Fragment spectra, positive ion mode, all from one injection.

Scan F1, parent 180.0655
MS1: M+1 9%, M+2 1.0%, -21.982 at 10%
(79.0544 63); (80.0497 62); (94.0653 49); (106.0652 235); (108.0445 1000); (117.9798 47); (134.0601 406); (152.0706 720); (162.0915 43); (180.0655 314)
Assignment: Ion formula C9H10NO3+; adduct and structure open. Estimated probability 1.00. Retention 176 s. Energy setting: 25.
Ranked candidates: 2-[2-formyl-5-(hydroxymethyl)pyrrol-1-yl]propanoic acid, CC(C(=O)O)n1c(C=O)ccc1CO as [M+H-H2O]+ (in silico), p=0.17; CC1C(=O)OCc2ccc(C=O)n21 as [M+H]+, p=0.04; something else, p=0.79

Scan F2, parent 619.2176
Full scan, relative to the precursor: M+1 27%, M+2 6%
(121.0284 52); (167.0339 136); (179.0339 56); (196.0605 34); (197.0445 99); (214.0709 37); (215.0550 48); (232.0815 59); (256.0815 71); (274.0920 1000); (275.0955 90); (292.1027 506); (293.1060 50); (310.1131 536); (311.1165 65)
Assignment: Main product ions: 310.1131 C11H20NO9+, 274.0920 C11H16NO7+. Ion formula C22H39N2O18+; adduct and structure open. Estimated probability 0.97. Retention 151 s. Energy setting: 25.

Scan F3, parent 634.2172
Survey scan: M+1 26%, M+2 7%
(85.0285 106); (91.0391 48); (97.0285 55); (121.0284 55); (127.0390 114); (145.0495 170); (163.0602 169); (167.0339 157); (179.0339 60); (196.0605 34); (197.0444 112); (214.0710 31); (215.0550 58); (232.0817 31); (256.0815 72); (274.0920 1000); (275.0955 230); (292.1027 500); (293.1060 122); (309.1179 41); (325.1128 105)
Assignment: Glycan 3'-Sialyllactose, CC(=O)NC1C(O)CC(OC2C(O)C(CO)OC(OC3C(CO)OC(O)C(O)C3O)C2O)(C(=O)O)OC1C(O)C(O)CO or a close isomer (C23H39NO19, [M+H]+). Estimated probability 1.00. Retention 176 s. Energy setting: 25.
Ranked candidates for C23H39NO19 [M+H]+: Glycan 3'-Sialyllactose, CC(=O)NC1C(O)CC(OC2C(O)C(CO)OC(OC3C(CO)OC(O)C(O)C3O)C2O)(C(=O)O)OC1C(O)C(O)CO, p=0.15; 3'-Sialyllactose, CC(=O)NC1C(O)CC(OC2C(O)C(CO)OC(OC(C(O)CO)C(O)C(O)C=O)C2O)(C(=O)O)OC1C(O)C(O)CO, p=0.07; Glycan 6'-Sialyllactose, CC(=O)NC1C(O)CC(OCC2OC(OC3C(CO)OC(O)C(O)C3O)C(O)C(O)C2O)(C(=O)O)OC1C(O)C(O)CO, p=0.06; CC(=O)NC1C(O)CC(OC2C(O)C(CO)OC(OC3C(O)C(O)OC(CO)C3O)C2O)(C(=O)O)OC1C(O)C(O)CO, p=0.03; CC(=O)NC1C(O)CC(OCC2OC(OC(C(O)CO)C(O)C(O)C=O)C(O)C(O)C2O)(C(=O)O)OC1C(O)C(O)CO, p=0.03; something else, p=0.66

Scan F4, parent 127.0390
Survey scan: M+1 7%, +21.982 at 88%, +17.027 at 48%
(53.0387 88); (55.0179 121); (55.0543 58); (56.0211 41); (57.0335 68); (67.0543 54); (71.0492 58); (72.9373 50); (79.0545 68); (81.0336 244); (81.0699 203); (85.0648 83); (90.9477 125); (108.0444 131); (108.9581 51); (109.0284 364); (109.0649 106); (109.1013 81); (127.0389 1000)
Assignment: Assigned ions: 109.0284 C6H5O2+, 81.0336 C5H5O+, 57.0335 C3H5O+, 55.0543 C4H7+, 55.0179 C3H3O+, 53.0387 C4H5+. Ion formula C6H7O3+; adduct and structure open. Estimated probability 0.98. Retention 188 s. Energy setting: 25.

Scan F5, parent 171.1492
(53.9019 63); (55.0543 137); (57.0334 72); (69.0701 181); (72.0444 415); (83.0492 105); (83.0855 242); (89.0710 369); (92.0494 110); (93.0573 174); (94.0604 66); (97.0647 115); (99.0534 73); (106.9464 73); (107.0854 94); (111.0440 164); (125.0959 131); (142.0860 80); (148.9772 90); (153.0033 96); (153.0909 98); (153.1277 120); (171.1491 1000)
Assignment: Ion formula C9H19N2O+; adduct and structure open. Estimated probability 0.92. Retention 306 s. Energy setting: 25.

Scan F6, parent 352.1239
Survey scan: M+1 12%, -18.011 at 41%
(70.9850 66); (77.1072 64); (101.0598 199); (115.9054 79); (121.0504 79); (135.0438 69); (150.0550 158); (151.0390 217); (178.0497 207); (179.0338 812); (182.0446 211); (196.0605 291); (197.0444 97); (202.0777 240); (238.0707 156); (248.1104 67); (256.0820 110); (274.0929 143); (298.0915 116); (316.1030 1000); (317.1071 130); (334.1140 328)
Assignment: Fragment formulas: 334.1140 C13H20NO9+, 316.1030 C13H18NO8+, 182.0446 C8H8NO4+, 179.0338 C9H7O4+, 178.0497 C9H8NO3+, 151.0390 C8H7O3+. Likely formula C13H21NO10 ([M+H]+, ion C13H22NO10+). Likely class: Organooxygen compounds. Estimated probability 0.94. Retention 283 s. Energy setting: 25.
Ranked candidates for C13H21NO10 [M+H]+: N-Acetyl-9-O-acetylneuraminic acid, CC(=O)NC1C(O)CC(O)(C(=O)O)OC1C(O)C(O)COC(C)=O, p=0.24; 7-O-Acetyl-N-acetylneuraminic acid, CC(=O)NC1C(O)CC(O)(C(=O)O)OC1C(OC(C)=O)C(O)CO, p=0.08; CC(=O)NC1C(OC(C)=O)CC(O)(C(=O)O)OC1C(O)C(O)CO, p=0.05; CC(=O)NC1C(O)CC(O)(C(=O)OC(C)=O)OC1C(O)C(O)CO, p=0.04; something else, p=0.59

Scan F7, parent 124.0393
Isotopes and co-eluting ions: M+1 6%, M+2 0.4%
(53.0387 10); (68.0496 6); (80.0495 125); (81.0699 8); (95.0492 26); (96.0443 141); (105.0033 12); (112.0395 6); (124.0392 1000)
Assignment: Main product ions: 96.0443 C5H6NO+, 80.0495 C5H6N+. Ion formula C6H6NO2+; adduct and structure open. Likely class: Pyridines and derivatives. Estimated probability 1.00. Retention 180 s. Energy setting: 25.

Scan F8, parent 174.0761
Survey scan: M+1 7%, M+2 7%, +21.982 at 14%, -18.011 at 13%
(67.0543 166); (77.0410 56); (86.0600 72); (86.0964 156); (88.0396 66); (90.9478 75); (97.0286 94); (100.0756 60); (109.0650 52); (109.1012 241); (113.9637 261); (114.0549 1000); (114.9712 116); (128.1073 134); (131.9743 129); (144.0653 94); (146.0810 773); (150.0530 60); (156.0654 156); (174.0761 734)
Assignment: Tentative composition C7H12NO4+. Estimated probability 0.89. Retention 162 s. Energy setting: 25.

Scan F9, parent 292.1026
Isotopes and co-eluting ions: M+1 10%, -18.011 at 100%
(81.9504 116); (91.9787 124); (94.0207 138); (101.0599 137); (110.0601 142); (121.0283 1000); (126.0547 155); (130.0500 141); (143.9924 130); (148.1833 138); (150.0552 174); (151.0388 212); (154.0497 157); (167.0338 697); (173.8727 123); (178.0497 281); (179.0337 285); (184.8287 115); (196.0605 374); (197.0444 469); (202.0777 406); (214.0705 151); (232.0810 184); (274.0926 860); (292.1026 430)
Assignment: Fragment formulas: 274.0926 C11H16NO7+, 197.0444 C9H9O5+, 196.0605 C9H10NO4+, 179.0337 C9H7O4+, 167.0338 C8H7O4+, 121.0283 C7H5O2+. Ion formula C11H18NO8+; adduct and structure open. Estimated probability 1.00. Retention 199 s. Energy setting: 25.

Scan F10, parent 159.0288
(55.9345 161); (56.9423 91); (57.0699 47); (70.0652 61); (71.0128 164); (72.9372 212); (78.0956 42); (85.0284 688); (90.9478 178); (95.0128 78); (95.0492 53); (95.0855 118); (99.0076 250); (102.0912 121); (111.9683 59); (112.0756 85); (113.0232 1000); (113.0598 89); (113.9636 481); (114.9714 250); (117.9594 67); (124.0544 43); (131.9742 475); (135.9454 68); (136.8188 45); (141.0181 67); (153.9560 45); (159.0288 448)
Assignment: Ion formula C6H7O5+; adduct and structure open. Estimated probability 0.99. Retention 259 s. Energy setting: 25.
Ranked candidates for C6H6O5 [M+H]+: 2-[(2S)-3-hydroxy-5-oxo-2H-furan-2-yl]acetic acid, O=C(O)CC1OC(=O)C=C1O, p=0.04; 4,6-dihydroxy-2H-pyran-2-carboxylic acid, O=C(O)C1C=C(O)C=C(O)O1, p=0.03; 2-(4-hydroxy-5-oxo-2H-furan-2-yl)acetic acid, O=C(O)CC1C=C(O)C(=O)O1, p=0.03; something else, p=0.90

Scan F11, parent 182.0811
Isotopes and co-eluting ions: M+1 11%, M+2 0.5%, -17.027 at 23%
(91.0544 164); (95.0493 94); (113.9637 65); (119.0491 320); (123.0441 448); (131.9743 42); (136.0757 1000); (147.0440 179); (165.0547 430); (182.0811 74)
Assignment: Ion formula C9H12NO3+; adduct and structure open. Likely class: Carboxylic acids and derivatives. Estimated probability 1.00. Retention 193 s. Energy setting: 25.

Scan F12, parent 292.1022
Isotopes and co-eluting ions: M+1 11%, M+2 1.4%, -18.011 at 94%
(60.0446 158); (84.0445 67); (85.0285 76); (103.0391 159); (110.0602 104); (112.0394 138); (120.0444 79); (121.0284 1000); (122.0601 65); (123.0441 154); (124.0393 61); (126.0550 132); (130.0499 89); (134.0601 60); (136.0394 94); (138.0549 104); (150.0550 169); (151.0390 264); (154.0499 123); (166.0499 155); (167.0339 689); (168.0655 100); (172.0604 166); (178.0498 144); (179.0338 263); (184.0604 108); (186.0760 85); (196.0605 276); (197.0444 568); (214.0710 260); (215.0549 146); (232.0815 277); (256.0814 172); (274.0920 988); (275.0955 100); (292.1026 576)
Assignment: Ion formula C11H18NO8+; adduct and structure open. Estimated probability 1.00. Retention 150 s. Energy setting: 25.

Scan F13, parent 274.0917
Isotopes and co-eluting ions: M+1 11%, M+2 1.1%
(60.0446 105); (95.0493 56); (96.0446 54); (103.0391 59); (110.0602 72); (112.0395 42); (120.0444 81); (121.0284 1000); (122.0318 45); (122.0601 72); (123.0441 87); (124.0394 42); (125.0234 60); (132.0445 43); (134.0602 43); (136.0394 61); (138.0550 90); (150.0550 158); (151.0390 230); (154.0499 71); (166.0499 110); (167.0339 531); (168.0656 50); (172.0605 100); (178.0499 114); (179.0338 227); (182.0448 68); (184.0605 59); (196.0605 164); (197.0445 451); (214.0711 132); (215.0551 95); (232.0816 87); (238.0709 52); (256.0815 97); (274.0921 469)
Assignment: Main product ions: 197.0445 C9H9O5+, 167.0339 C8H7O4+, 121.0284 C7H5O2+. Ion formula C11H16NO7+; adduct and structure open. Likely class: Organooxygen compounds. Estimated probability 1.00. Retention 150 s. Energy setting: 25.

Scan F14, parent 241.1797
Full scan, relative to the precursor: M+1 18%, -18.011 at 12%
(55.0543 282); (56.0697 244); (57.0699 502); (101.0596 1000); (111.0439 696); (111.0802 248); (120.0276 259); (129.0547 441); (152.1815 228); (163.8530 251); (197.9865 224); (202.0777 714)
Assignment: Assigned ions: 129.0547 C6H9O3+, 111.0439 C6H7O2+, 101.0596 C5H9O2+, 57.0699 C4H9+. Ion formula C14H25O3+; adduct and structure open. Estimated probability 0.99. Retention 186 s. Energy setting: 25.

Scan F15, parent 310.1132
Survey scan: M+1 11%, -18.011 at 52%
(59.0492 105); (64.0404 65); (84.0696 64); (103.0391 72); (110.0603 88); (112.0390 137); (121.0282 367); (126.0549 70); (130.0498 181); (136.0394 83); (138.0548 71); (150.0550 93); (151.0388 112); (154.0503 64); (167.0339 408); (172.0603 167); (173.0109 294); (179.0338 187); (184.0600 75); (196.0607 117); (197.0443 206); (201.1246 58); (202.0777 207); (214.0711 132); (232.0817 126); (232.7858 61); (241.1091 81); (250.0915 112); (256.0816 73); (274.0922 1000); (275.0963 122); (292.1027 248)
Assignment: Likely formula C11H19NO9 ([M+H]+, ion C11H20NO9+). Estimated probability 0.98. Retention 207 s. Energy setting: 25.

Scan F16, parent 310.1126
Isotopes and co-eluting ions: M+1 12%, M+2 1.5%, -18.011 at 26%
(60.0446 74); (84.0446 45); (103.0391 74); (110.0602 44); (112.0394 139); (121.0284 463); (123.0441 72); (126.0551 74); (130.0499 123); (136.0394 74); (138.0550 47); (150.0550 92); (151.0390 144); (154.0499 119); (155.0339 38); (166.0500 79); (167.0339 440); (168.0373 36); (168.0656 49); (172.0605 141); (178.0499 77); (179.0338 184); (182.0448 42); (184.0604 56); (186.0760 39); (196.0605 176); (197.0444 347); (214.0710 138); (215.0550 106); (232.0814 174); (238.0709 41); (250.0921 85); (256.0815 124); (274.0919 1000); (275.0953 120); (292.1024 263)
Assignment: Fragment formulas: 274.0919 C11H16NO7+, 167.0339 C8H7O4+, 121.0284 C7H5O2+. Ion formula C11H20NO9+; adduct and structure open. Likely class: Organooxygen compounds. Estimated probability 1.00. Retention 150 s. Energy setting: 25.

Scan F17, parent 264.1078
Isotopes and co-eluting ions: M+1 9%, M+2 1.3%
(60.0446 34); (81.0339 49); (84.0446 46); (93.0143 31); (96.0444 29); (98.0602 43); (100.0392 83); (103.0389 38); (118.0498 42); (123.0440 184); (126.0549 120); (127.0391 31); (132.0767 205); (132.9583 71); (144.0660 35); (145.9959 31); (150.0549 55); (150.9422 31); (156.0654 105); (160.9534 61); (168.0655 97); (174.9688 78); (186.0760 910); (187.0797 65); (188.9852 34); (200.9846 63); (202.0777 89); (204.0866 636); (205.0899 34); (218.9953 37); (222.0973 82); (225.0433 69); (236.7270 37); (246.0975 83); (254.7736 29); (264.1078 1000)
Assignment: Fragments: 204.0866 C8H14NO5+, 186.0760 C8H12NO4+. Likely formula C10H17NO7 ([M+H]+, ion C10H18NO7+). Estimated probability 0.78. Retention 152 s. Energy setting: 25.

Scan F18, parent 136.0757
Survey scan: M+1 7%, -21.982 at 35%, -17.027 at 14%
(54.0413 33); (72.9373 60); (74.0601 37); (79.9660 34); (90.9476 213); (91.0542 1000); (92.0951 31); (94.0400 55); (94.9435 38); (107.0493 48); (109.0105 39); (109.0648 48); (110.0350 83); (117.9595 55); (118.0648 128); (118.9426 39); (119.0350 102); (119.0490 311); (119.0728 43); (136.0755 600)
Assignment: Ion formula C8H10NO+; adduct and structure open. Possibly formed in the source. Estimated probability 1.00. Retention 195 s. Energy setting: 25.

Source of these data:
Sample origin: Homo sapiens
MS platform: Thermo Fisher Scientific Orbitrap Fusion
Sample metadata: material: infant stool; clinical group: maternal vitamin D deficient (25-D <20 ng/mL); extract: methanol; sample source: Infant Stool MS Ionization; vitamin d status: Low; chromatography: Reversed phase; Phenomenex Luna C18 (100 mm x 1 mm, 3-micron, 100 angstrom Pore)
Project: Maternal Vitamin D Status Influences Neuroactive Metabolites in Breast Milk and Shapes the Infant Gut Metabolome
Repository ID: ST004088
